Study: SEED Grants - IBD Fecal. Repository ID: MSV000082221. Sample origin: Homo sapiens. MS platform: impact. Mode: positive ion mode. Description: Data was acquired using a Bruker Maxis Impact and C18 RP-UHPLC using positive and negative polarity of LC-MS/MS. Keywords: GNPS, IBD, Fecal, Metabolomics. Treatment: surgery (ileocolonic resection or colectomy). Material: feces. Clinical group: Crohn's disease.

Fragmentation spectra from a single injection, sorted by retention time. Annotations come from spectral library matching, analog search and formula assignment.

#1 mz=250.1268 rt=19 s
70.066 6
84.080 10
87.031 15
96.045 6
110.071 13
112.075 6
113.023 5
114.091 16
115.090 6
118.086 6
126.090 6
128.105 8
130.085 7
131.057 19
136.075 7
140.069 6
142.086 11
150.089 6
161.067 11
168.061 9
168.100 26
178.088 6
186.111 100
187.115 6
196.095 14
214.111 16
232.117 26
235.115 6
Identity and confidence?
C10H20NO6+; most likely C10H19NO6 as [M+H]+. No structure assigned.
Peaks:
- 232.117 C10H18NO5+
- 196.095 C10H14NO3+
- 186.111 C9H16NO3+
- 168.100 C9H14NO2+
- 142.086 C7H12NO2+
- 140.069 C7H10NO2+
- 136.075 C8H10NO+
- 130.085 C6H12NO2+
- 128.105 C7H14NO+
- 126.090 C7H12NO+
- 118.086 C5H12NO2+
- 114.091 C6H12NO+
- 113.023 C5H5O3+
- 112.075 C6H10NO+
- 84.080 C5H10N+
Structure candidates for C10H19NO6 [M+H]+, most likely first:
- CC(C)C(NCC(=O)C(O)C(O)CO)C(=O)O 10%
- CC(C)C(NCC1(O)OCC(O)C1O)C(=O)O (in silico) 6%
- CC(C)C(NC(C=O)C(O)C(O)CO)C(=O)O (in silico) 3%
- something else 81%

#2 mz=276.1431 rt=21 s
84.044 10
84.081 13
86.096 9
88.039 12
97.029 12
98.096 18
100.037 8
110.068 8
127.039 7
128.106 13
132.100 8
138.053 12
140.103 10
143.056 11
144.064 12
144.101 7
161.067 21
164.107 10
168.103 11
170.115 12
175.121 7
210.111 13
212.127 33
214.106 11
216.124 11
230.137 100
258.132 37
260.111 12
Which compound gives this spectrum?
The ion is C12H22NO6+. Class: Carboxylic acids and derivatives.
Peaks:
- 260.111 C11H18NO6+
- 258.132 C12H20NO5+
- 230.137 C11H20NO4+
- 214.106 C10H16NO4+
- 212.127 C11H18NO3+
- 210.111 C11H16NO3+
- 170.115 C9H16NO2+
- 164.107 C10H14NO+
- 144.101 C7H14NO2+
- 144.064 C6H10NO3+
- 138.053 C7H8NO2+
- 128.106 C7H14NO+
- 98.096 C6H12N+
- 88.039 C3H6NO2+
- 86.096 C5H12N+
- 84.081 C5H10N+
- 84.044 C4H6NO+

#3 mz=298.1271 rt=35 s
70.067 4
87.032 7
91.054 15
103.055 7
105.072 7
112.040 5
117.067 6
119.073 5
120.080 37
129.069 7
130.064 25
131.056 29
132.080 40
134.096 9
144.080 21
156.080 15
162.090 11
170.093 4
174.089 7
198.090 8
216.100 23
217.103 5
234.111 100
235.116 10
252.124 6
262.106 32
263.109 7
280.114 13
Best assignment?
C14H20NO6+; most likely C14H19NO6 as [M+H]+. No structure assigned.
Peaks:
- 280.114 C14H18NO5+
- 262.106 C14H16NO4+
- 234.111 C13H16NO3+
- 216.100 C13H14NO2+
- 198.090 C13H12NO+
- 162.090 C10H12NO+
- 156.080 C11H10N+
- 144.080 C10H10N+
- 134.096 C9H12N+
- 132.080 C9H10N+
- 130.064 C9H8N+
- 129.069 C10H9+
- 120.080 C8H10N+
- 91.054 C7H7+
Structure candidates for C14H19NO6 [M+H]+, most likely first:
- O=C(O)C(Cc1ccccc1)NCC1(O)OCC(O)C1O 28%
- O=CC(NC(Cc1ccccc1)C(=O)O)C(O)C(O)CO (in silico) 5%
- O=C(O)C(Cc1ccccc1)N=CC(O)C(O)C(O)CO (in silico) 3%
- something else 64%

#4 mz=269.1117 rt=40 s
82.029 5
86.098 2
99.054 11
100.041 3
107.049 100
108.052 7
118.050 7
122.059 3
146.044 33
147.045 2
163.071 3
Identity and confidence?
C12H17N2O5+; most likely C12H16N2O5 as [M+H]+. No structure assigned.
Peaks:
- 146.044 C5H8NO4+
- 118.050 C4H8NO3+
- 107.049 C7H7O+
- 99.054 C4H7N2O+
- 82.029 C4H4NO+

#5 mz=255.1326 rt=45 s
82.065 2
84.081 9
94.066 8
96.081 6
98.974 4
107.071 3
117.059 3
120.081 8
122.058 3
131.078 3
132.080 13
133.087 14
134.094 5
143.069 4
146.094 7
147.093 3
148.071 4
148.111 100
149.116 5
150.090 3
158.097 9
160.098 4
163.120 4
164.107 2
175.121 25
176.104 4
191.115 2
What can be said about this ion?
C12H19N2O4+; most likely C12H18N2O4 as [M+H]+. No structure assigned.
Peaks:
- 175.121 C11H15N2+
- 148.111 C10H14N+
- 146.094 C10H12N+
- 133.087 C9H11N+•
- 132.080 C9H10N+
- 120.081 C8H10N+
- 96.081 C6H10N+
Structure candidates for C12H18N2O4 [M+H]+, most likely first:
- pyrraline, NC(CCCCn1c(C=O)ccc1CO)C(=O)O 30%
- something else 70%

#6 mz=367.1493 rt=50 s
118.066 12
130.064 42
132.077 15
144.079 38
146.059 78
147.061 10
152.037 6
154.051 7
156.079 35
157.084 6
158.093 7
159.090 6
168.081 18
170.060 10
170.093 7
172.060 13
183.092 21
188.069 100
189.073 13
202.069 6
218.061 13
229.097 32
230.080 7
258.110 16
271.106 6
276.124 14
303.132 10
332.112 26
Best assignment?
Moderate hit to 1-beta-D-Glucopyranosyl-L-tryptophan, c1c(CC(N)C(=O)O)c2ccccc2n1C1OC(CO)C(O)C(O)C1O; C17H22N2O7 as [M+H]+. The formula is firmer than the structure.
Peaks:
- 332.112 C17H18NO6+
- 303.132 C16H19N2O4+
- 258.110 C15H16NO3+
- 230.080 C13H12NO3+
- 229.097 C13H13N2O2+
- 188.069 C11H10NO2+
- 172.060 C7H10NO4+
- 170.060 C11H8NO+
- 168.081 C12H10N+
- 159.090 C10H11N2+
- 156.079 C11H10N+
- 146.059 C9H8NO+
- 144.079 C10H10N+
- 130.064 C9H8N+

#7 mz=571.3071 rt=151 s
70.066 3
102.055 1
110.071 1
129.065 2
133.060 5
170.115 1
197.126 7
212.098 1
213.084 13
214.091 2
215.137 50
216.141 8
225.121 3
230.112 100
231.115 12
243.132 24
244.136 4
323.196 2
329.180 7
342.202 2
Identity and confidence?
C25H43N6O9+; most likely C25H42N6O9 as [M+H]+. No structure assigned.
Peaks:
- 230.112 C9H16N3O4+
- 215.137 C10H19N2O3+
- 197.126 C10H17N2O2+
- 133.060 C4H9N2O3+
Structure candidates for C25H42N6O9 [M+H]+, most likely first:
- CCC(C)C(NC(=O)C(N)CCC(=O)O)C(=O)NC(C(=O)N1CCCC1C(=O)NC(CC(N)=O)C(=O)O)C(C)C 49%
- something else 51%

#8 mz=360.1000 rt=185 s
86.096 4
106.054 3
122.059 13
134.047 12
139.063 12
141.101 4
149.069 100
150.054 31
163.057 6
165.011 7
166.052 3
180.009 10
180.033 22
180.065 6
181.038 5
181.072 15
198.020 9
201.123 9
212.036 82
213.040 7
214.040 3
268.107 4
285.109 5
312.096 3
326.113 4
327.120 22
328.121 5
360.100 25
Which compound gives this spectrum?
C17H17N3O4S, [M+H]+: Omeprazole sulfide 5-carboxylic acid or an isomer (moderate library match). c1cc2[nH]c(SCc3ncc(C(=O)O)c(OC)c3C)nc2cc1OC.
Peaks:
- 360.100 C17H18N3O4S+ precursor
- 327.120 C17H17N3O4+•
- 326.113 C17H16N3O4+
- 312.096 C16H14N3O4+
- 268.107 C15H14N3O2+
- 212.036 C9H10NO3S+
- 181.072 C9H11NO3+•
- 180.065 C9H10NO3+
- 165.011 C7H5N2OS+
- 150.054 C8H8NO2+
- 149.069 C8H9N2O+
- 134.047 C7H6N2O+•
- 122.059 C7H8NO+

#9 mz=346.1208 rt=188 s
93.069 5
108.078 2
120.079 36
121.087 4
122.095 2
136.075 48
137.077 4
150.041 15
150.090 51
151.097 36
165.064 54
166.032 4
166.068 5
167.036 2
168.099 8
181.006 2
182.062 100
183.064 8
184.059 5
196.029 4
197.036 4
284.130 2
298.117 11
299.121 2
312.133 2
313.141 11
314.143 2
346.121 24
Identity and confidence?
C17H20N3O3S+; most likely C17H19N3O3S as [M+H]+. No structure assigned. Class: Benzimidazoles.
Peaks:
- 346.121 C17H20N3O3S+ precursor
- 313.141 C17H19N3O3+•
- 298.117 C16H16N3O3+
- 182.062 C9H12NOS+
- 166.032 C8H8NOS+
- 165.064 C8H9N2O2+
- 151.097 C9H13NO+•
- 150.090 C9H12NO+
- 150.041 C7H6N2O2+•
- 136.075 C8H10NO+
- 120.079 C8H10N+
- 93.069 C7H9+
Structure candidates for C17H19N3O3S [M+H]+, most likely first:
- COc1cc2[nH]c(SCc3ncc(C)c(OC)c3C)nc2cc1O (in silico) 8%
- COc1ccc2c(c1)N=C(SCc1ncc(C)c(OC)c1C)[NH+]2[O-] 6%
- COc1ccc2nc(SCc3ncc(C)c(OC)c3C)[nH]c2c1O (in silico) 3%
- something else 83%

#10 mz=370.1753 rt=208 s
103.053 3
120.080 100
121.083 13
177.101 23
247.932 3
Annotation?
The ion is C20H24N3O4+.
Peaks:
- 177.101 C10H13N2O+
- 120.080 C8H10N+

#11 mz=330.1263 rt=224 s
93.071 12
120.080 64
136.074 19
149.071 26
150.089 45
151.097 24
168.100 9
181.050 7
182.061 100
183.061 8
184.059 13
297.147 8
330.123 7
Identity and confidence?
Neutral formula C17H19N3O2S ([M+H]+); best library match Ufiprazole, SMILES COc1ccc2[nH]c(SCc3ncc(C)c(OC)c3C)nc2c1.
Peaks:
- 330.123 C17H20N3O2S+ precursor
- 182.061 C9H12NOS+ from *SCc1ncc(C)c(OC)c1C
- 168.100 C9H14NO2+
- 151.097 C9H13NO+•
- 136.074 C8H10NO+ from *c1ncc(C)c(OC)c1C
- 120.080 C8H10N+

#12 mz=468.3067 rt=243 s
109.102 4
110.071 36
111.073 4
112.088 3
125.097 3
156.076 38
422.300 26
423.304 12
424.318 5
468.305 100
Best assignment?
C24H42N3O6+; most likely C24H41N3O6 as [M+H]+. No structure assigned. Class: Carboxylic acids and derivatives.
Peaks:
- 468.305 C24H42N3O6+ precursor
- 422.300 C23H40N3O4+
- 156.076 C6H10N3O2+
- 110.071 C5H8N3+

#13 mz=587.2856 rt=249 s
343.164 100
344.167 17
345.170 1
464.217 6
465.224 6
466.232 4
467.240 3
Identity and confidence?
C33H39N4O6+; most likely C33H38N4O6 as [M+H]+. No structure assigned. Class: Tetrapyrroles and derivatives.
Peaks:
- 343.164 C19H23N2O4+
Structure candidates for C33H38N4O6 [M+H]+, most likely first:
- C=CC1=C(C)C(Cc2[nH]c(C=C3N=C(CC4NC(=O)C(C)=C4C=C)C(C)=C3CCC(=O)O)c(CCC(=O)O)c2C)NC1=O (in silico) 13%
- something else 87%

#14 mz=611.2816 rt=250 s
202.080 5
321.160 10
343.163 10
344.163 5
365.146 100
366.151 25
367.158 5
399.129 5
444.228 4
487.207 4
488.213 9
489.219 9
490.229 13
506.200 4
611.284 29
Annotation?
C33H40N4NaO6+; most likely C33H40N4O6 as [M+Na]+. No structure assigned.
Peaks:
- 611.284 C33H40N4NaO6+ precursor
- 344.163 C23H22NO2+
Structure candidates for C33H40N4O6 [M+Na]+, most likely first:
- C=CC1=C(C)C(Cc2[nH]c(Cc3[nH]c(CC4NC(=O)C(C)=C4C=C)c(C)c3CCC(=O)O)c(CCC(=O)O)c2C)NC1=O 46%
- C=CC1=C(C)C(Cc2[nH]c(Cc3[nH]c(CC4NC(=O)C(C=C)=C4C)c(C)c3CCC(=O)O)c(CCC(=O)O)c2C)NC1=O (in silico) 4%
- something else 50%

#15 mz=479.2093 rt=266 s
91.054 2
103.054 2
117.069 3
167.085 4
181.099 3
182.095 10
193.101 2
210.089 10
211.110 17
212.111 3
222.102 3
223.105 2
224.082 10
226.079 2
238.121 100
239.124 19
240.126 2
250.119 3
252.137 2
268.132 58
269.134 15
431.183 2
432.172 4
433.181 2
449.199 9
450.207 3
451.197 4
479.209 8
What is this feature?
C28H32ClN2O3+; most likely C28H31ClN2O3 as [M+H]+. No structure assigned.
Peaks:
- 479.209 C28H32ClN2O3+ precursor
- 449.199 C27H30ClN2O2+
- 268.132 C17H18NO2+
- 238.121 C16H16NO+
- 224.082 C12H15ClNO+
- 211.110 C15H15O+
- 182.095 C13H12N+

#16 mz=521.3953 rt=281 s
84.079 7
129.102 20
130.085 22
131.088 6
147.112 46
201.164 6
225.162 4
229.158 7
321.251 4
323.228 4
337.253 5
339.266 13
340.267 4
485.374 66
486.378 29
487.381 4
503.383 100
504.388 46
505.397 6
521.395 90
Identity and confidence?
Lys-DCA, CC(CCC(=O)NC(CCCCN)C(=O)O)C1CCC2C3CCC4CC(O)CCC4(C)C3CC(O)C12C or a close isomer (C30H52N2O5, [M+H]+). Class: Steroids and steroid derivatives.
Peaks:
- 521.395 C30H53N2O5+ precursor
- 503.383 C30H51N2O4+
- 485.374 C30H49N2O3+
- 321.251 C19H33N2O2+
- 229.158 C16H21O+
- 225.162 C17H21+
- 201.164 C15H21+
- 147.112 C6H15N2O2+
- 130.085 C6H12NO2+
- 84.079 C5H10N+
Structure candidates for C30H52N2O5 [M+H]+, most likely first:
- Lys-DCA, CC(CCC(=O)NC(CCCCN)C(=O)O)C1CCC2C3CCC4CC(O)CCC4(C)C3CC(O)C12C 15%
- CC(CCC(=O)NCCCCC(N)C(=O)O)C1CCC2C3CCC4CC(O)CCC4(C)C3CC(O)C12C 3%
- something else 82%

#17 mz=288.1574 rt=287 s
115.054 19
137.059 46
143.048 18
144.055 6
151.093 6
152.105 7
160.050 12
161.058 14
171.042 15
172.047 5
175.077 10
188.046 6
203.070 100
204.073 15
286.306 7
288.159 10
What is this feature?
The ion is C17H22NO3+.
Peaks:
- 288.159 C17H22NO3+ precursor
- 203.070 C12H11O3+
- 171.042 C11H7O2+
- 161.058 C10H9O2+
- 160.050 C10H8O2+•
- 152.105 C9H14NO+
- 143.048 C10H7O+
- 137.059 C8H9O2+
- 115.054 C9H7+

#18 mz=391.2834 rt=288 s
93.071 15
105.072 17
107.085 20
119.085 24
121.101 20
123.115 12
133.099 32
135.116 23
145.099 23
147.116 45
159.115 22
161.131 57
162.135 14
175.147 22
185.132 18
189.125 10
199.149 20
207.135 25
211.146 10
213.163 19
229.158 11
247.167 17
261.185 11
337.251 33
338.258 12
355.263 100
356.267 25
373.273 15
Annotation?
C24H39O4+; most likely C24H38O4 as [M+H]+. No structure assigned.
Peaks:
- 373.273 C24H37O3+
- 355.263 C24H35O2+
- 338.258 C24H34O+•
- 337.251 C24H33O+
- 261.185 C17H25O2+
- 247.167 C16H23O2+
- 229.158 C16H21O+
- 213.163 C16H21+
- 211.146 C16H19+
- 207.135 C13H19O2+
- 189.125 C13H17O+
- 185.132 C14H17+
- 175.147 C13H19+
- 161.131 C12H17+
- 159.115 C12H15+
- 147.116 C11H15+
- 135.116 C10H15+
- 119.085 C9H11+
- 107.085 C8H11+
Structure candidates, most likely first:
- CC(CCC(=O)O)C1CCC2C3CC(=O)C4CC(O)CCC4(C)C3CCC12C as [M+H]+ 16%
- 3beta,7beta-Dihydroxychol-5-en-24-oic Acid, CC(CCC(=O)O)C1CCC2C3C(O)C=C4CC(O)CCC4(C)C3CCC12C as [M+H]+ 6%
- Muricholic acid, CC(CCC(=O)O)C1CCC2C3C(O)C(O)C4CC(O)CCC4(C)C3CCC12C as [M+H-H2O]+ 4%
- 12alpha-hydroxy-3-oxo-5beta-cholan-24-oate, CC(CCC(=O)O)C1CCC2C3CCC4CC(=O)CCC4(C)C3CC(O)C12C as [M+H]+ 4%
- something else 70%

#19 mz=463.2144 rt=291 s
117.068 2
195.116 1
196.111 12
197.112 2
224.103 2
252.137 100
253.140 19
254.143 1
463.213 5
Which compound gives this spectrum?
C28H31ClN2O2, seen as [M+H]+; assigned to desmethyl loperamide, CNC(=O)C(CCN1CCC(O)(c2ccc(Cl)cc2)CC1)(c1ccccc1)c1ccccc1. Class: Benzene and substituted derivatives.
Peaks:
- 463.213 C28H32ClN2O2+ precursor
- 252.137 C17H18NO+ from *CCC(C(=O)NC)(c1ccccc1)c1ccccc1
- 196.111 C14H14N+
Structure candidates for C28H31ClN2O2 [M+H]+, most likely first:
- desmethyl loperamide, CNC(=O)C(CCN1CCC(O)(c2ccc(Cl)cc2)CC1)(c1ccccc1)c1ccccc1 99%
- something else 1%

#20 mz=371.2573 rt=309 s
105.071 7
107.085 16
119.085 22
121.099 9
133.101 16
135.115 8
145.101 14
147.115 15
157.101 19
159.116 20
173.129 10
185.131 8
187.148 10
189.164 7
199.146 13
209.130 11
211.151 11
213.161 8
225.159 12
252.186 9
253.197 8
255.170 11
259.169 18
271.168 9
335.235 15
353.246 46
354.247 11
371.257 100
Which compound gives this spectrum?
The ion is C24H35O3+.
Peaks:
- 371.257 C24H35O3+ precursor
- 353.246 C24H33O2+
- 335.235 C24H31O+
- 271.168 C18H23O2+
- 259.169 C17H23O2+
- 252.186 C19H24+•
- 213.161 C16H21+
- 209.130 C16H17+
- 199.146 C15H19+
- 187.148 C14H19+
- 185.131 C14H17+
- 159.116 C12H15+
- 157.101 C12H13+
- 147.115 C11H15+
- 145.101 C11H13+
- 135.115 C10H15+
- 133.101 C10H13+
- 121.099 C9H13+
- 119.085 C9H11+
- 107.085 C8H11+

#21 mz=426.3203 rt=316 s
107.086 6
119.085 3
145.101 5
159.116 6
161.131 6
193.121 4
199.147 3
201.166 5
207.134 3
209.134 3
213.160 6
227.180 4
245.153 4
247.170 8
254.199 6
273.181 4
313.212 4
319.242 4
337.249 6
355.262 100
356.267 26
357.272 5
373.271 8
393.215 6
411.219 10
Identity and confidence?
cholic acid, CC(CCC(=O)O)C1CCC2C3C(O)CC4CC(O)CCC4(C)C3CC(O)C12C or a close isomer (C24H40O5, [M+NH4]+).
Peaks:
- 373.271 C24H37O3+
- 355.262 C24H35O2+
- 337.249 C24H33O+
- 193.121 C12H17O2+
- 161.131 C12H17+
- 159.116 C12H15+
- 145.101 C11H13+
Structure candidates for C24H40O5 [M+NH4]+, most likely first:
- cholic acid, CC(CCC(=O)O)C1CCC2C3C(O)CC4CC(O)CCC4(C)C3CC(O)C12C 42%
- CC(CCC(=O)O)C1C(O)CC2C3C(O)CC4CCCCC4(C)C3CC(O)C21C 6%
- CC(CCC(=O)O)C1CC(O)C2C3CCC4CC(O)CCC4(C)C3C(O)CC12C 6%
- avicholic acid, CC(CCC(=O)O)C1C(O)CC2C3C(O)CC4CC(O)CCC4(C)C3CCC21C 5%
- CC(CCC(=O)O)C1CCC2C3C(O)CC4CC(O)CCC4(C)C3C(O)CC12C 3%
- something else 38%

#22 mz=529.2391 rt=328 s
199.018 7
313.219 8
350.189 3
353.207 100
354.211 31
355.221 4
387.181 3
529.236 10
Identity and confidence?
C27H38NaO9+; most likely C27H38O9 as [M+Na]+. No structure assigned.
Peaks:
- 529.236 C27H38NaO9+ precursor
- 355.221 C21H32NaO3+
Structure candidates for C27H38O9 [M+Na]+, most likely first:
- 11-Hydroxyprogesterone 11-glucuronide, CC(=O)C1CCC2C3CCC4=CC(=O)CCC4(C)C3C(OC3OC(C(=O)O)C(O)C(O)C3O)CC12C 18%
- something else 82%

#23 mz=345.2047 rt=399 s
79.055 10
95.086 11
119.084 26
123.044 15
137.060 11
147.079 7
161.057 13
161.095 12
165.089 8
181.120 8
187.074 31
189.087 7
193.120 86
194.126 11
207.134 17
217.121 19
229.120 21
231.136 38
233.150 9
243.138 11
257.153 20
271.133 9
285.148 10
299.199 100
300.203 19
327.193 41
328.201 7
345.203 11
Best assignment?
Level 3: C21H28O4 | [M+H]+ | 11-Nor-9-carboxy-.DELTA.9-THC or isomer | CCCCCc1cc(O)c2c(c1)OC(C)(C)C1CCC(C(=O)O)=CC21.
Peaks:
- 345.203 C21H29O4+ precursor
- 327.193 C21H27O3+
- 299.199 C20H27O2+
- 257.153 C17H21O2+
- 231.136 C15H19O2+
- 229.120 C15H17O2+
- 217.121 C14H17O2+
- 193.120 C12H17O2+
- 187.074 C12H11O2+
- 165.089 C10H13O2+
- 161.095 C11H13O+
- 147.079 C10H11O+
- 123.044 C7H7O2+
- 119.084 C9H11+
- 95.086 C7H11+
